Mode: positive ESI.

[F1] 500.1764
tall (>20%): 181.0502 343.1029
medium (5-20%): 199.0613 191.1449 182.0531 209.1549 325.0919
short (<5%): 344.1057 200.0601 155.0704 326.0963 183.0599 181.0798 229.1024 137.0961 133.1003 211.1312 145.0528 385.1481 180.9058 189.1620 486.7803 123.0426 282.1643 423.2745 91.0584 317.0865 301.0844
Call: C22H30NO12+; most likely C22H26O12 as [M+NH4]+. No structure assigned. Likely class: Tannins. Estimated probability 0.94. tR 170 s.
Peak formulas, by exact mass: 181.0502 = C9H9O4+ | 191.1449 = C13H19O+ | 199.0613 = C9H11O5+ | 209.1549 = C13H21O2+ | 325.0919 = C15H17O8+ | 343.1029 = C15H19O9+
Ranked candidates for C22H26O12 [M+NH4]+: 0.23 4-Hydroxy-2-methoxyphenol 1-O-(6-O-syringoyl)glucoside, COc1cc(O)ccc1OC1OC(COC(=O)c2cc(OC)c(O)c(OC)c2)C(O)C(O)C1O | 0.12 COc1cc(OC2OC(COC(=O)c3cc(OC)c(O)c(OC)c3)C(O)C(O)C2O)ccc1O | 0.65 something else

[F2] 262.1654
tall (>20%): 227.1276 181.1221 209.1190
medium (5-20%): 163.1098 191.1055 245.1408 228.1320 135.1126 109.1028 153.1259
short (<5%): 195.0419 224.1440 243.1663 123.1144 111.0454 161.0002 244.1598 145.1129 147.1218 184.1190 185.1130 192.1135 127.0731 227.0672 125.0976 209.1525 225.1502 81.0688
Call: Ion formula C12H24NO5+; adduct and structure open. Estimated probability 0.97. tR 198 s.
Peak formulas, by exact mass: 109.1028 = C8H13+ | 111.0454 = C6H7O2+ | 181.1221 = C11H17O2+ loss of CH7NO3 | 209.1190 = C12H17O3+ loss of 2 H2O + NH3 | 227.1276 = C12H19O4+ loss of H2O + NH3 | 245.1408 = C12H21O5+ loss of NH3

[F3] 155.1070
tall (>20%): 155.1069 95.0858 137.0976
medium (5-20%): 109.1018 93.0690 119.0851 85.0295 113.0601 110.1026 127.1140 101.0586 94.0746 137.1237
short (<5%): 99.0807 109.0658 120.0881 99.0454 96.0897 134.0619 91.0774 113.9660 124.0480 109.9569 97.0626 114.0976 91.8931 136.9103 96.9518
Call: Ion formula C9H15O2+; adduct and structure open. Likely class: Lactones. Estimated probability 1.00. tR 221 s.
Peak formulas, by exact mass: 85.0295 = C4H5O2+ loss of C5H10 | 91.0774 = C4H11O2+ loss of C5H4 | 93.0690 = C7H9+ loss of C2H6O2 | 95.0858 = C7H11+ loss of C2H4O2 | 99.0454 = C5H7O2+ loss of C4H8 | 99.0807 = C6H11O+ loss of C3H4O | 109.0658 = C7H9O+ loss of C2H6O | 109.1018 = C8H13+ loss of CH2O2 | 113.0601 = C6H9O2+ loss of C3H6 | 119.0851 = C9H11+ loss of 2 H2O | 127.1140 = C8H15O+ loss of CO | 137.0976 = C9H13O+ loss of H2O | 155.1069 = precursor

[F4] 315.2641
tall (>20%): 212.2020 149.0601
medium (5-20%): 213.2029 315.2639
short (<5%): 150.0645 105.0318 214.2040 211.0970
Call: Ion formula C17H35N2O3+; adduct and structure open. Estimated probability 0.99. tR 242 s.
Peak formulas, by exact mass: 149.0601 = C9H9O2+ | 212.2020 = C13H26NO+ | 315.2639 = precursor
Ranked candidates for C17H34N2O3 [M+H]+: 0.53 2-[3-(decanoylamino)propyl-dimethylazaniumyl]acetate, CCCCCCCCCC(=O)NCCC[N+](C)(C)CC(=O)[O-] | 0.47 something else

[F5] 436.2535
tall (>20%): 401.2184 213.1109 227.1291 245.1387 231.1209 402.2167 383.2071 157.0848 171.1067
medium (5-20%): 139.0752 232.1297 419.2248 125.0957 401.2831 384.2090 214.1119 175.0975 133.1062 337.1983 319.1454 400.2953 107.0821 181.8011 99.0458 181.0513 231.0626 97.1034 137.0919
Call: Ion formula C20H38NO9+; adduct and structure open. Estimated probability 0.99. tR 248 s.
Peak formulas, by exact mass: 97.1034 = C7H13+ | 99.0458 = C5H7O2+ | 125.0957 = C8H13O+ | 139.0752 = C8H11O2+ | 175.0975 = C8H15O4+ | 181.0513 = C9H9O4+ | 227.1291 = C12H19O4+ | 231.1209 = C18H15+ | 245.1387 = C12H21O5+ | 383.2071 = C20H31O7+ loss of 2 H2O + NH3 | 401.2184 = C20H33O8+ loss of H2O + NH3 | 402.2167 = C19H32NO8+ loss of CH6O

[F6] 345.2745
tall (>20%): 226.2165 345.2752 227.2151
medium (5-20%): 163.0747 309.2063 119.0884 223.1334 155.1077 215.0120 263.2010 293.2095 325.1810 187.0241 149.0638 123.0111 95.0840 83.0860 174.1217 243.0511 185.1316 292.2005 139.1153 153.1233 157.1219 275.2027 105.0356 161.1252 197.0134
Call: Unassigned. tR 276 s.

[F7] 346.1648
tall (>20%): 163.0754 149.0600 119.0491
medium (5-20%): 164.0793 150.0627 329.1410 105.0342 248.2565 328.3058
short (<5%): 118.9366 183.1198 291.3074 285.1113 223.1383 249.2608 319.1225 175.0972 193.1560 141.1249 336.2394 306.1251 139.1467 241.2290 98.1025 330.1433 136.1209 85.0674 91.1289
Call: C19H24NO5+; most likely C19H20O5 as [M+NH4]+. No structure assigned. Likely class: Benzene and substituted derivatives. Estimated probability 0.94. tR 342 s.
Peak formulas, by exact mass: 105.0342 = C7H5O+ | 119.0491 = C8H7O+ | 149.0600 = C9H9O2+ | 163.0754 = C10H11O2+ | 175.0972 = C8H15O4+ | 183.1198 = C14H15+ | 329.1410 = C19H21O5+ loss of NH3
Ranked candidates for C19H20O5 [M+NH4]+: 0.39 2-(2-benzoyloxyethoxy)ethyl 4-methylbenzoate, Cc1ccc(C(=O)OCCOCCOC(=O)c2ccccc2)cc1 | 0.04 Cc1cccc(C(=O)OCCOCCOC(=O)c2ccccc2)c1 (in silico) | 0.57 something else

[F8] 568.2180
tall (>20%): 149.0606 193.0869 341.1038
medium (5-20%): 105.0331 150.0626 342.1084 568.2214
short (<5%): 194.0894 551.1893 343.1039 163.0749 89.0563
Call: C30H34NO10+; most likely C30H30O10 as [M+NH4]+. No structure assigned. Estimated probability 0.96. tR 362 s.
Peak formulas, by exact mass: 105.0331 = C7H5O+ | 149.0606 = C9H9O2+ | 193.0869 = C11H13O3+ | 341.1038 = C19H17O6+ | 568.2214 = precursor
Ranked candidates for C30H30O10 [M+NH4]+: 0.15 O=C(OCCOCCOC(=O)c1ccccc1C(=O)OCCOCCOC(=O)c1ccccc1)c1ccccc1 (in silico) | 0.06 O=C(OCCOCCOC(=O)c1ccc(C(=O)OCCOCCOC(=O)c2ccccc2)cc1)c1ccccc1 (in silico) | 0.79 something else

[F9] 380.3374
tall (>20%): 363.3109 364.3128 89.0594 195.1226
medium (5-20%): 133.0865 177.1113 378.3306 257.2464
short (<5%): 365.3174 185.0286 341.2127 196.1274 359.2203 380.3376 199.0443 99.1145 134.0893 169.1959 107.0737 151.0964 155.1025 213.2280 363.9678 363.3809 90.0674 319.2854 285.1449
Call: Ion formula C20H46NO5+; adduct and structure open. Estimated probability 0.99. tR 401 s.
Peak formulas, by exact mass: 195.1226 = C8H19O5+ | 363.3109 = C20H43O5+ loss of NH3

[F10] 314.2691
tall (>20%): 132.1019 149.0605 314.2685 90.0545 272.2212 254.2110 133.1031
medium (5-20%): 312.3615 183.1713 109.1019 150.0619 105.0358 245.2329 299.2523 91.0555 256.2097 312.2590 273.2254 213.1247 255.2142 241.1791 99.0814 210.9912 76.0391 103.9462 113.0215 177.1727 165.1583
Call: C18H36NO3+; most likely C18H35NO3 as [M+H]+. No structure assigned. Estimated probability 0.92. tR 420 s.
Peak formulas, by exact mass: 76.0391 = C2H6NO2+ | 90.0545 = C3H8NO2+ | 99.0814 = C6H11O+ | 105.0358 = C7H5O+ | 109.1019 = C8H13+ | 132.1019 = C6H14NO2+ | 254.2110 = C15H28NO2+ loss of C3H8O | 314.2685 = precursor
Ranked candidates for C18H35NO3 [M+H]+: 0.16 propan-2-yl 2-[dodecanoyl(methyl)amino]acetate, CCCCCCCCCCCC(=O)N(C)CC(=O)OC(C)C | 0.84 something else

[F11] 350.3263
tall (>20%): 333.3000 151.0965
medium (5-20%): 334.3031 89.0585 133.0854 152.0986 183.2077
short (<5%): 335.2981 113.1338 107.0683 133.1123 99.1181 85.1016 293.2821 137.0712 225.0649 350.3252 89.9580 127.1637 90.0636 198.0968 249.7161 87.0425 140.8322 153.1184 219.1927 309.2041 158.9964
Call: C19H44NO4+; most likely C19H40O4 as [M+NH4]+. No structure assigned. Estimated probability 0.94. tR 424 s.
Peak formulas, by exact mass: 151.0965 = C6H15O4+ | 333.3000 = C19H41O4+ loss of NH3
Ranked candidates for C19H40O4 [M+NH4]+: 0.50 2-[2-(2-tridecoxyethoxy)ethoxy]ethanol, CCCCCCCCCCCCCOCCOCCOCCO | 0.50 something else

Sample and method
Organism or sample type: Homo sapiens
Acquired on: maXis
Study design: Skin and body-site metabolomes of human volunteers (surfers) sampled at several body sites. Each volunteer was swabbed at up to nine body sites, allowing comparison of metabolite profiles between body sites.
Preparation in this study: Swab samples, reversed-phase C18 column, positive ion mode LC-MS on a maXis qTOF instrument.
Material: skin swab, foot
Method: C18 column, positive mode, maXis
Project: Surferbiome Morocco
Repository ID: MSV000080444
